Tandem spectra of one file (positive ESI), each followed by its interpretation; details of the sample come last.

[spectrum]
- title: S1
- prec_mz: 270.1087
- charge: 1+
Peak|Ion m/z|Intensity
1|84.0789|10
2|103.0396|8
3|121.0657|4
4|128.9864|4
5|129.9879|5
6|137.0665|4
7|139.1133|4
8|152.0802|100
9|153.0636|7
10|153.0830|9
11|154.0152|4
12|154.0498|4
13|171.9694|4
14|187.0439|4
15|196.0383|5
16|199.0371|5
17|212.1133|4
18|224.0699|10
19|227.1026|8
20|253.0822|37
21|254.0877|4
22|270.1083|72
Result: Level 4: C11H15N3O5 | [M+H]+. Eluted at 2.5 min.
Peak assignments: 103.0396 = C4H7O3+ | 139.1133 = C9H15O+ | 154.0152 = C6H4NO4+ | 154.0498 = C7H8NO3+ | 199.0371 = C7H7N2O5+ | 227.1026 = C10H15N2O4+ | 253.0822 = C11H13N2O5+ | 270.1083 = C11H16N3O5+ precursor

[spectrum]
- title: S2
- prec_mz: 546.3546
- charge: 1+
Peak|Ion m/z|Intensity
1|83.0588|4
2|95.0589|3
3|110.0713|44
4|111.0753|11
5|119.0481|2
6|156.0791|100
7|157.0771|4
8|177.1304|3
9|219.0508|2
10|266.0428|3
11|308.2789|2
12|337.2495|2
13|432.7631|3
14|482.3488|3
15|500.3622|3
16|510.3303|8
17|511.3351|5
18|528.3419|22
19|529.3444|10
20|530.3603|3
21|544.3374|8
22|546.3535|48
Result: Likely formula C30H47N3O6 ([M+H]+, ion C30H48N3O6+). Likely class: Steroids and steroid derivatives. Eluted at 3.3 min.
Candidates for C30H47N3O6 [M+H]+, with the chance of each: 0.27 CC(CCC(=O)O)C1CCC2C3C(O)CC4CC(NC(Cc5cnc[nH]5)C(=O)O)CCC4(C)C3CC(O)C12C | 0.06 His-bMCA, CC(CCC(=O)NC(Cc1cnc[nH]1)C(=O)O)C1CCC2C3C(O)C(O)C4CC(O)CCC4(C)C3CCC12C (in silico) | 0.67 other
Peak assignments: 110.0713 = C5H8N3+ | 546.3535 = C30H48N3O6+ precursor

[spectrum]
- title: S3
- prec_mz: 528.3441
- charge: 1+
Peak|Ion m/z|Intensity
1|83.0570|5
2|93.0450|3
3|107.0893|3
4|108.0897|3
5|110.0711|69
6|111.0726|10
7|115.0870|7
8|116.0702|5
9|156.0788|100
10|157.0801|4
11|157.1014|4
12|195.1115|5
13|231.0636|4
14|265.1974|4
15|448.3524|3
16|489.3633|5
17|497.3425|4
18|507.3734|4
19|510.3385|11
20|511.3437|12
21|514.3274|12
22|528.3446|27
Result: Likely formula C30H45N3O5 ([M+H]+, ion C30H46N3O5+). Likely class: Steroids and steroid derivatives. Eluted at 3.4 min.
Candidates, with the chance of each: 0.17 His-bMCA, CC(CCC(=O)NC(Cc1cnc[nH]1)C(=O)O)C1CCC2C3C(O)C(O)C4CC(O)CCC4(C)C3CCC12C as [M+H-H2O]+ (in silico) | 0.08 CC(CCC(=O)NC(Cc1cnc[nH]1)C(=O)O)C1CCC2C3C(=O)CC4CC(O)CCC4(C)C3CCC12C as [M+H]+ | 0.75 other
Peak assignments: 110.0711 = C5H8N3+ | 115.0870 = C5H11N2O+ | 265.1974 = C20H25+ | 510.3385 = C30H44N3O4+ | 511.3437 = C30H45N3O4+• | 514.3274 = C29H44N3O5+ | 528.3446 = C30H46N3O5+ precursor

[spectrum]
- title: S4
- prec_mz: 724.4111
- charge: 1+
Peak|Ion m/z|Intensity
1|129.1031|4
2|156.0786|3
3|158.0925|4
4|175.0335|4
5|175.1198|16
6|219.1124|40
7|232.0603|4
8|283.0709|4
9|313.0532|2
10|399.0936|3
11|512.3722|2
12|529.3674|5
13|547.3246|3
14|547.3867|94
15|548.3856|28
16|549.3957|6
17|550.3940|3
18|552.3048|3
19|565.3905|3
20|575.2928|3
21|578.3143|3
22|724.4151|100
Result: C40H51FN9O3+ fits the precursor and fragments; [M+H]+ of C40H50FN9O3. Structure not assigned. Eluted at 3.6 min.
Peak assignments: 158.0925 = C6H12N3O2+ | 175.1198 = C6H15N4O2+ | 724.4151 = C40H51FN9O3+ precursor

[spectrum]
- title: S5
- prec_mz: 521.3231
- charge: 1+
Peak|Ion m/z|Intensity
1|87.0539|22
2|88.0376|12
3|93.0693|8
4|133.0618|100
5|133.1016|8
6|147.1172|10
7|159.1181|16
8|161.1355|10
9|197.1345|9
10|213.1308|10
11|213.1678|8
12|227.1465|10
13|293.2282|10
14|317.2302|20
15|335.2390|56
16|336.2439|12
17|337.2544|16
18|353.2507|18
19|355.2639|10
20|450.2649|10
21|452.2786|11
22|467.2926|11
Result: Composition C28H45N2O7+; not identified further. Likely class: Steroids and steroid derivatives. Eluted at 3.8 min.
Peak assignments: 133.0618 = C4H9N2O3+ | 133.1016 = C10H13+ | 147.1172 = C11H15+ | 159.1181 = C12H15+ | 197.1345 = C15H17+ | 293.2282 = C22H29+ | 337.2544 = C24H33O+ | 353.2507 = C24H33O2+ | 355.2639 = C24H35O2+ | 450.2649 = C28H36NO4+ | 452.2786 = C25H40O7+• | 467.2926 = C28H39N2O4+

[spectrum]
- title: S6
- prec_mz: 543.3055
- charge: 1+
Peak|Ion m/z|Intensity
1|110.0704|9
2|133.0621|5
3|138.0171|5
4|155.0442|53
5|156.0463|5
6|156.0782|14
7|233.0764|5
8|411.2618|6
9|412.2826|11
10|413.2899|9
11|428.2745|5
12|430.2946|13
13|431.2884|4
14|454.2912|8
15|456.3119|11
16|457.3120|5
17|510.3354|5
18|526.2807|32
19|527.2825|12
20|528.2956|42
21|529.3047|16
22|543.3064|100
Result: Likely formula C28H44N2O7 ([M+Na]+, ion C28H44N2NaO7+). Likely class: Steroids and steroid derivatives. Eluted at 3.8 min.
Candidates for C28H44N2O7 [M+Na]+, with the chance of each: 0.09 CC(CCC(=O)NC(CC(N)=O)C(=O)O)C1CCC2C3C(O)CC4CC(O)CCC4(C)C3CC(=O)C12C (in silico) | 0.06 CC(CCC(=O)NC(CC(N)=O)C(=O)O)C1CCC2C3C(=O)C(O)C4CC(O)CCC4(C)C3CCC12C (in silico) | 0.85 other
Peak assignments: 133.0621 = C4H9N2O3+ | 138.0171 = C4H5NNaO3+ | 155.0442 = C4H8N2NaO3+ | 233.0764 = C6H14N2NaO6+ | 430.2946 = C24H41NNaO4+ | 526.2807 = C28H41NNaO7+ | 543.3064 = C28H44N2NaO7+ precursor

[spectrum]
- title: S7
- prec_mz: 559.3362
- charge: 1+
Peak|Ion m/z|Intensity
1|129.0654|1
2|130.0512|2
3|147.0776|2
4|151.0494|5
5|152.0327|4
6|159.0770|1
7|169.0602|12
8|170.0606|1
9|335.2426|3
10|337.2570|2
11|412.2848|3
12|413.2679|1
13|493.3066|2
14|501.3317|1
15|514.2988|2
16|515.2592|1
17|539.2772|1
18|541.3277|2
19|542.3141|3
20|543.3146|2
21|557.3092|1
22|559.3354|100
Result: Likely formula C29H48N2O7 ([M+Na]+, ion C29H48N2NaO7+). Likely class: Steroids and steroid derivatives. Eluted at 3.8 min.
Peak assignments: 130.0512 = C5H8NO3+ | 147.0776 = C5H11N2O3+ | 151.0494 = C5H8N2NaO2+ | 152.0327 = C5H7NNaO3+ | 159.0770 = C6H11N2O3+ | 169.0602 = C5H10N2NaO3+ | 501.3317 = C27H46N2NaO5+ | 541.3277 = C29H46N2NaO6+ | 542.3141 = C29H45NNaO7+ | 559.3354 = C29H48N2NaO7+ precursor

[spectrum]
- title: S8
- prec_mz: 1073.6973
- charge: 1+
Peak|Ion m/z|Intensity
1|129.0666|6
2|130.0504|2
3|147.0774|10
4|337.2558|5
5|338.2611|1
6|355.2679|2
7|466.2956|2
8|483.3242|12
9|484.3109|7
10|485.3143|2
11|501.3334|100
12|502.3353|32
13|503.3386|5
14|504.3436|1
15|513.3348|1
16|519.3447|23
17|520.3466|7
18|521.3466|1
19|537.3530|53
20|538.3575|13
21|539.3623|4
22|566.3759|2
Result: Composition C58H97N4O14+; not identified further. Likely class: Steroids and steroid derivatives. Eluted at 3.9 min.
Peak assignments: 129.0666 = C5H9N2O2+ | 147.0774 = C5H11N2O3+ | 337.2558 = C24H33O+ | 483.3242 = C29H43N2O4+

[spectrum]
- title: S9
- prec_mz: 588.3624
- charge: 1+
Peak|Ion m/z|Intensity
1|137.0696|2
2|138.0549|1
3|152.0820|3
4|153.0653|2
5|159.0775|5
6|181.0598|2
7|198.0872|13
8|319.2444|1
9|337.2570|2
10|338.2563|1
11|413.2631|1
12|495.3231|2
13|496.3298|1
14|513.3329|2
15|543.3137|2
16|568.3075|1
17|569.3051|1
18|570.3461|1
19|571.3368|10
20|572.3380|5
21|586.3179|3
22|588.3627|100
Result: Likely formula C30H51N3O7 ([M+Na]+, ion C30H51N3NaO7+). Likely class: Steroids and steroid derivatives. Eluted at 3.9 min.
Peak assignments: 137.0696 = C5H10N2NaO+ | 138.0549 = C7H8NO2+ | 152.0820 = C7H10N3O+ | 153.0653 = C5H10N2NaO2+ | 159.0775 = C6H11N2O3+ | 181.0598 = C6H10N2NaO3+ | 319.2444 = C24H31+ | 338.2563 = C16H36NO6+ | 413.2631 = C19H38N2NaO6+ | 513.3329 = C28H46N2NaO5+ | 571.3368 = C30H48N2NaO7+ | 588.3627 = C30H51N3NaO7+ precursor

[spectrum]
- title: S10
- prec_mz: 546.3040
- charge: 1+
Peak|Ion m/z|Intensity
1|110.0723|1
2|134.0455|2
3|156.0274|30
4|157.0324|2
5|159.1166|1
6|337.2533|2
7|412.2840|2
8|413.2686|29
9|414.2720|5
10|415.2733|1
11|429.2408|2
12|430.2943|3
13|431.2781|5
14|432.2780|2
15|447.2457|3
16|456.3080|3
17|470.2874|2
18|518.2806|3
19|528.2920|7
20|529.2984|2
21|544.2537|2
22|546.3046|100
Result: Asp-CA, CC(CCC(=O)NC(CC(=O)O)C(=O)O)C1CCC2C3C(O)CC4CC(O)CCC4(C)C3CC(O)C12C or a close isomer (C28H45NO8, [M+Na]+). Likely class: Steroids and steroid derivatives. Eluted at 4.0 min.
Peak assignments: 134.0455 = C4H8NO4+ | 156.0274 = C4H7NNaO4+ | 412.2840 = C24H39NNaO3+ | 430.2943 = C24H41NNaO4+ | 431.2781 = C24H40NaO5+ | 432.2780 = C25H38NO5+ | 546.3046 = C28H45NNaO8+ precursor

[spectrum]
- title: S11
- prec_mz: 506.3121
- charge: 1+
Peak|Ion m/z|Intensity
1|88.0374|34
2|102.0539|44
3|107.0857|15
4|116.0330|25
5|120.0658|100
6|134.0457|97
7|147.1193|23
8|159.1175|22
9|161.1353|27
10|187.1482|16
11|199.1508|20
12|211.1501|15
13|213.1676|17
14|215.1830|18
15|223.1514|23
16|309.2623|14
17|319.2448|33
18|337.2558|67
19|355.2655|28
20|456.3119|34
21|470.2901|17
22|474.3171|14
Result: Composition C28H44NO7+; not identified further. Likely class: Steroids and steroid derivatives. Eluted at 4.0 min.
Candidates for C28H43NO7 [M+H]+, with the chance of each: 0.19 7-oxoasparaginolithocholic acid, CC(CCC(=O)NC(CC(=O)O)C(=O)O)C1CCC2C3C(=O)CC4CC(O)CCC4(C)C3CCC12C | 0.03 CC(CCC(=O)NC(CC(=O)O)C(=O)O)C1CCC2C3CCC4CC(=O)CCC4(C)C3CC(O)C12C (in silico) | 0.78 other
Peak assignments: 107.0857 = C8H11+ | 120.0658 = C4H10NO3+ | 134.0457 = C4H8NO4+ | 159.1175 = C12H15+ | 187.1482 = C14H19+ | 211.1501 = C16H19+ | 337.2558 = C24H33O+ | 355.2655 = C24H35O2+ | 470.2901 = C28H40NO5+

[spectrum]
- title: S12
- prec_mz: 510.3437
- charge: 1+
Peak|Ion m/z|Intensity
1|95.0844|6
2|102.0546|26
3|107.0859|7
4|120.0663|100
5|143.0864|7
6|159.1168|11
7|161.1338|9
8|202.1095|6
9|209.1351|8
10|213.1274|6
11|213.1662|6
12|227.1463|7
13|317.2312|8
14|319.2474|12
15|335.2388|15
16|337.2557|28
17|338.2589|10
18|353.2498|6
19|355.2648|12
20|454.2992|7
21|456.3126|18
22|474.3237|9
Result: Likely formula C28H47NO7 ([M+H]+, ion C28H48NO7+). Likely class: Steroids and steroid derivatives. Eluted at 4.0 min.
Candidates for C28H47NO7 [M+H]+, with the chance of each: 0.04 Thr-bMCA, CC(O)C(NC(=O)CCC(C)C1CCC2C3C(O)C(O)C4CC(O)CCC4(C)C3CCC12C)C(=O)O (in silico) | 0.03 Thr-CA, CC(O)C(NC(=O)CCC(C)C1CCC2C3C(O)CC4CC(O)CCC4(C)C3CC(O)C12C)C(=O)O | 0.03 CC(CCC(=O)NC(CCO)C(=O)O)C1CCC2C3C(O)C(O)C4CC(O)CCC4(C)C3CCC12C (in silico) | 0.90 other
Peak assignments: 102.0546 = C4H8NO2+ | 107.0859 = C8H11+ | 120.0663 = C4H10NO3+ | 143.0864 = C11H11+ | 159.1168 = C12H15+ | 161.1338 = C12H17+ | 202.1095 = C9H16NO4+ | 213.1274 = C15H17O+ | 213.1662 = C16H21+ | 456.3126 = C28H42NO4+ | 474.3237 = C28H44NO5+

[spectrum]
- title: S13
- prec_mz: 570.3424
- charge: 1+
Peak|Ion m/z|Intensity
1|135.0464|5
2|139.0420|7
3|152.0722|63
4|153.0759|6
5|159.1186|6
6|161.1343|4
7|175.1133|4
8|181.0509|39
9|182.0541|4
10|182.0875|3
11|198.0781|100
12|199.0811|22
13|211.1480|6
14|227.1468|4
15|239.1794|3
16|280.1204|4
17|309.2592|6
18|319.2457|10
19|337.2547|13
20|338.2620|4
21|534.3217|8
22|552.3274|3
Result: Likely formula C33H47NO7 ([M+H]+, ion C33H48NO7+). Likely class: Steroids and steroid derivatives. Eluted at 4.3 min.
Candidates for C33H47NO7 [M+H]+, with the chance of each: 0.20 CC(CCC(=O)NC(Cc1ccc(O)c(O)c1)C(=O)O)C1CCC2C3C(=O)CC4CC(O)CCC4(C)C3CCC12C (in silico) | 0.80 other
Peak assignments: 152.0722 = C8H10NO2+ | 159.1186 = C12H15+ | 161.1343 = C12H17+ | 175.1133 = C12H15O+ | 181.0509 = C9H9O4+ | 198.0781 = C9H12NO4+ | 211.1480 = C16H19+ | 280.1204 = C14H18NO5+ | 309.2592 = C23H33+ | 319.2457 = C24H31+ | 337.2547 = C24H33O+ | 534.3217 = C33H44NO5+

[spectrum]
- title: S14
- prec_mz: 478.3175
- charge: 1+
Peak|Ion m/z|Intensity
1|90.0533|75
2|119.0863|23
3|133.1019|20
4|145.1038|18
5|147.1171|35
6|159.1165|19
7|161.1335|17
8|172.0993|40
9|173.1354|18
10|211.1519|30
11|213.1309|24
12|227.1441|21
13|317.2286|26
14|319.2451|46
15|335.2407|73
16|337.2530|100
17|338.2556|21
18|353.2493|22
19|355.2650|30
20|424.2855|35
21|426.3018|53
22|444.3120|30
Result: Composition C27H44NO6+; not identified further. Likely class: Steroids and steroid derivatives. Eluted at 4.3 min.
Candidates for C27H45NO7 [M+H-H2O]+, with the chance of each: 0.20 Ser-aMCA, CC(CCC(=O)NC(CO)C(=O)O)C1CCC2C3C(O)C(O)C4CC(O)CCC4(C)C3CCC12C (in silico) | 0.80 other
Peak assignments: 119.0863 = C9H11+ | 133.1019 = C10H13+ | 147.1171 = C11H15+ | 161.1335 = C12H17+ | 227.1441 = C16H19O+ | 317.2286 = C24H29+ | 319.2451 = C24H31+ | 335.2407 = C24H31O+ | 337.2530 = C24H33O+ | 353.2493 = C24H33O2+ | 355.2650 = C24H35O2+ | 424.2855 = C27H38NO3+

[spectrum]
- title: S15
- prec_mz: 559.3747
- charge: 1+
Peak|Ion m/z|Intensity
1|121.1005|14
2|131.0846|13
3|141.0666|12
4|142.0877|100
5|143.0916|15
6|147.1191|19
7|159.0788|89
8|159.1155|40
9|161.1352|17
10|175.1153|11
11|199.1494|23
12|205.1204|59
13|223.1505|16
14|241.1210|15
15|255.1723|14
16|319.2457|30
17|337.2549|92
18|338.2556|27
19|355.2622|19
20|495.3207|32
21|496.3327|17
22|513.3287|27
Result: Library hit: Lys-bMCA; C30H52N2O6; [M+Na]+; CC(CCC(=O)NC(CCCCN)C(=O)O)C1CCC2C3C(O)C(O)C4CC(O)CCC4(C)C3CCC12C. Stereochemistry is not determined. Eluted at 4.6 min.
Peak assignments: 141.0666 = C6H9N2O2+ | 142.0877 = C7H12NO2+ | 159.0788 = C9H12NaO+ | 199.1494 = C15H19+ | 223.1505 = C17H19+

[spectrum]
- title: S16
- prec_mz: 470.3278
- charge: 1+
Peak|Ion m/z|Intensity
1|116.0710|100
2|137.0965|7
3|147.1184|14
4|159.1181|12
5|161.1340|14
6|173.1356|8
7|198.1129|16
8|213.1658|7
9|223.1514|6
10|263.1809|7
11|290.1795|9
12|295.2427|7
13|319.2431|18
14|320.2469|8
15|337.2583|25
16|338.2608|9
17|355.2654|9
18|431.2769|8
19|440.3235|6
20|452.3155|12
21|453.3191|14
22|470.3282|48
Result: Composition C29H44NO4+; not identified further. Likely class: Steroids and steroid derivatives. Eluted at 4.6 min.
Peak assignments: 116.0710 = C5H10NO2+ | 137.0965 = C9H13O+ | 147.1184 = C11H15+ | 159.1181 = C12H15+ | 161.1340 = C12H17+ | 198.1129 = C10H16NO3+ | 213.1658 = C16H21+ | 263.1809 = C20H23+ | 295.2427 = C22H31+ | 319.2431 = C24H31+ | 355.2654 = C24H35O2+ | 470.3282 = C29H44NO4+ precursor

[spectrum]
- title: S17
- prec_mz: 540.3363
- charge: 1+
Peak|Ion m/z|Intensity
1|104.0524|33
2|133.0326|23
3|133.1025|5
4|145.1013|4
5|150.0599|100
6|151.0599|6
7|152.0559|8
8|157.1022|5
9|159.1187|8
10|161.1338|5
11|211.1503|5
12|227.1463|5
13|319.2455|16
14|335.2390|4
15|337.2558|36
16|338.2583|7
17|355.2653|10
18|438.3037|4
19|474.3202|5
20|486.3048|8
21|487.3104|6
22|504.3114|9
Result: Likely formula C29H49NO6S ([M+H]+, ion C29H50NO6S+). Likely class: Steroids and steroid derivatives. Eluted at 4.7 min.
Peak assignments: 104.0524 = C4H10NS+ | 133.0326 = C5H9O2S+ | 133.1025 = C10H13+ | 145.1013 = C11H13+ | 150.0599 = C5H12NO2S+ | 152.0559 = C4H10NO5+ | 157.1022 = C12H13+ | 159.1187 = C12H15+ | 161.1338 = C12H17+ | 211.1503 = C16H19+ | 319.2455 = C21H35S+ | 337.2558 = C21H37OS+ | 355.2653 = C24H35O2+ | 486.3048 = C29H44NO3S+ | 487.3104 = C26H47O6S+

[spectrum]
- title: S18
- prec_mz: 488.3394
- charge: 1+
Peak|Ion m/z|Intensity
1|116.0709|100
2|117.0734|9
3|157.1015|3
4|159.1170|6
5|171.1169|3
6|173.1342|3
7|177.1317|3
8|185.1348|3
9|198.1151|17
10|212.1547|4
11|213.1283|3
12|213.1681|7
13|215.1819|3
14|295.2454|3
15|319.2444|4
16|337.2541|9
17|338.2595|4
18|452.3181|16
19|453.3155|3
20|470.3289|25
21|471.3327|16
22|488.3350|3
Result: Composition C29H46NO5+; not identified further. Likely class: Steroids and steroid derivatives. Eluted at 4.7 min.
Peak assignments: 116.0709 = C5H10NO2+ | 159.1170 = C12H15+ | 337.2541 = C24H33O+ | 452.3181 = C29H42NO3+ | 470.3289 = C29H44NO4+ | 488.3350 = C29H46NO5+ precursor

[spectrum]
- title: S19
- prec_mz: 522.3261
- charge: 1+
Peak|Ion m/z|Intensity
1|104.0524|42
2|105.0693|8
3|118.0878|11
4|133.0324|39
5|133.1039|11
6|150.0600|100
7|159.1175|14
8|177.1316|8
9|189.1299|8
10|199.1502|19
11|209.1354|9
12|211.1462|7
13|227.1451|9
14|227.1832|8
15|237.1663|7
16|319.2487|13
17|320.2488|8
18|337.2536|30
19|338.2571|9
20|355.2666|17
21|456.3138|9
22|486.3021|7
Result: Composition C29H48NO5S+; not identified further. Likely class: Steroids and steroid derivatives. Eluted at 4.8 min.
Peak assignments: 118.0878 = C5H12NO2+ | 133.0324 = C5H9O2S+ | 150.0600 = C5H12NO2S+ | 159.1175 = C12H15+ | 177.1316 = C9H21OS+ | 199.1502 = C15H19+ | 227.1451 = C16H19O+ | 227.1832 = C14H27S+ | 237.1663 = C18H21+ | 337.2536 = C24H33O+ | 456.3138 = C28H42NO4+

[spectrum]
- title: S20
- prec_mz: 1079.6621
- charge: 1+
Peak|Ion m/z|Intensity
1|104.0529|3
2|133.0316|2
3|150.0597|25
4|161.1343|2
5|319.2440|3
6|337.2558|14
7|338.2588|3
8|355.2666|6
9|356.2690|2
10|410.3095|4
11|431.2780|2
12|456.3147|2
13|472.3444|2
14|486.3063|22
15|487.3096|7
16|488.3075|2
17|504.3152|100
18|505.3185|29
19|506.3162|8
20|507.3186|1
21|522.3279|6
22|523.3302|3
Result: Composition C58H99N2O12S2+; not identified further. Likely class: Steroids and steroid derivatives. Eluted at 4.8 min.
Candidates for C29H49NO6S [2M+H]+, with the chance of each: 0.30 Met-CA, CSCCC(NC(=O)CCC(C)C1CCC2C3C(O)CC4CC(O)CCC4(C)C3CC(O)C12C)C(=O)O | 0.70 other
Peak assignments: 150.0597 = C5H12NO2S+

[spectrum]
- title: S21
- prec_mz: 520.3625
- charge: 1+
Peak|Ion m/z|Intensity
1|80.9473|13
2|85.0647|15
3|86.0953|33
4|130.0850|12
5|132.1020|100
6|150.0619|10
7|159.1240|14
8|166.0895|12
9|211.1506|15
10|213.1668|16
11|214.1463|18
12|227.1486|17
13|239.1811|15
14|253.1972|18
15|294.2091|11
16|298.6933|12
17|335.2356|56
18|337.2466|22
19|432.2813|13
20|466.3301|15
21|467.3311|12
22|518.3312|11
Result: Composition C30H50NO6+; not identified further. Likely class: Steroids and steroid derivatives. Eluted at 4.9 min.
Peak assignments: 85.0647 = C5H9O+ | 132.1020 = C6H14NO2+ | 211.1506 = C16H19+ | 214.1463 = C11H20NO3+ | 239.1811 = C18H23+ | 253.1972 = C19H25+ | 294.2091 = C17H28NO3+ | 466.3301 = C27H46O6+•

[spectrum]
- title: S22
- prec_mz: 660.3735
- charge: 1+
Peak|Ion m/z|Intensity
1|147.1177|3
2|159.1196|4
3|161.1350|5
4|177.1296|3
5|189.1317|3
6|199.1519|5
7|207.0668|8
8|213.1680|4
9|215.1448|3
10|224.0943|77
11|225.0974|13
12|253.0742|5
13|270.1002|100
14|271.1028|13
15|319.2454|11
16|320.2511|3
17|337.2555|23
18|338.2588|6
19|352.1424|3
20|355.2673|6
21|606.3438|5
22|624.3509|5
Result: Likely formula C36H53NO10 ([M+H]+, ion C36H54NO10+). Eluted at 5.0 min.
Peak assignments: 207.0668 = C11H11O4+ | 224.0943 = C11H14NO4+ | 270.1002 = C12H16NO6+ | 319.2454 = C24H31+ | 337.2555 = C24H33O+ | 355.2673 = C24H35O2+ | 606.3438 = C36H48NO7+

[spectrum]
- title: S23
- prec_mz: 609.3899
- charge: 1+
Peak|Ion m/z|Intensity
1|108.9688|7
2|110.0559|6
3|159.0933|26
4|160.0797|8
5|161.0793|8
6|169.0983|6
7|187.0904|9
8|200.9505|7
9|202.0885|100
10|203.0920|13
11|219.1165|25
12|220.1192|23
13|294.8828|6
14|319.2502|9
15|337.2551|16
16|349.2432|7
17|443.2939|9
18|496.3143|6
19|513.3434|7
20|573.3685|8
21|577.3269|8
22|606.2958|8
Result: Composition C36H53N2O6+; not identified further. Likely class: Steroids and steroid derivatives. Eluted at 5.6 min.
Peak assignments: 159.0933 = C10H11N2+ | 169.0983 = C8H13N2O2+ | 202.0885 = C12H12NO2+ | 220.1192 = C9H18NO5+ | 319.2502 = C17H35O5+ | 337.2551 = C24H33O+ | 443.2939 = C26H39N2O4+ | 573.3685 = C36H49N2O4+

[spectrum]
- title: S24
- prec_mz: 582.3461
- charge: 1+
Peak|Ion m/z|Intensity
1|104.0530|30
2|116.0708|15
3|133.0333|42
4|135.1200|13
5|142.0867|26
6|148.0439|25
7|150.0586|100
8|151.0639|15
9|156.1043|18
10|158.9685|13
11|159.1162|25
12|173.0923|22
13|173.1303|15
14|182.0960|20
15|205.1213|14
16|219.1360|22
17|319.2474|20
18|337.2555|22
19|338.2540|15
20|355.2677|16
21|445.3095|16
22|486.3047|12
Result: Composition C31H52NO7S+; not identified further. Eluted at 5.8 min.
Peak assignments: 104.0530 = C4H10NS+ | 116.0708 = C5H10NO2+ | 133.0333 = C5H9O2S+ | 142.0867 = C7H12NO2+ | 148.0439 = C5H10NO2S+ | 150.0586 = C5H12NO2S+ | 182.0960 = C10H14O3+• | 319.2474 = C21H35S+ | 337.2555 = C24H33O+ | 355.2677 = C21H39O2S+ | 486.3047 = C29H44NO3S+

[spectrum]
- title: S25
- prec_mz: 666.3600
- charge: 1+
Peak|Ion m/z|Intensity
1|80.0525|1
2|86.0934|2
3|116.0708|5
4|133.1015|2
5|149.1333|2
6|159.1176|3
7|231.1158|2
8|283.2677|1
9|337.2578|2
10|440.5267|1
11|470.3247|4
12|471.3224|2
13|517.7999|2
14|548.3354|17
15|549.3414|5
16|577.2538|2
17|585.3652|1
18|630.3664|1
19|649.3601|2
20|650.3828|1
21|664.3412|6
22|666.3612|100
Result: Ion C38H45FN7O3+; neutral C38H44FN7O3, RDBE 20; structure open. Eluted at 5.9 min.
Peak assignments: 116.0708 = C5H10NO2+ | 133.1015 = C10H13+ | 149.1333 = C11H17+ | 159.1176 = C12H15+ | 231.1158 = C10H16FN2O3+ | 337.2578 = C21H34FO2+ | 548.3354 = C30H42N7O3+ | 649.3601 = C38H44FN7O2+• | 666.3612 = C38H45FN7O3+ precursor

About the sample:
Instrument: maXis
This injection: method: maXis Q-ToF LC-MS/MS; material: synthetic conjugated bile acid mixture (bile acids CA, CDCA, DCA, HDCA, UDCA, muricholic acids with amino acids); run type: standard
Title: Synthetic Conjugated Bile Acid Mixtures qtof
Tags: bile acids, synthesis, standards
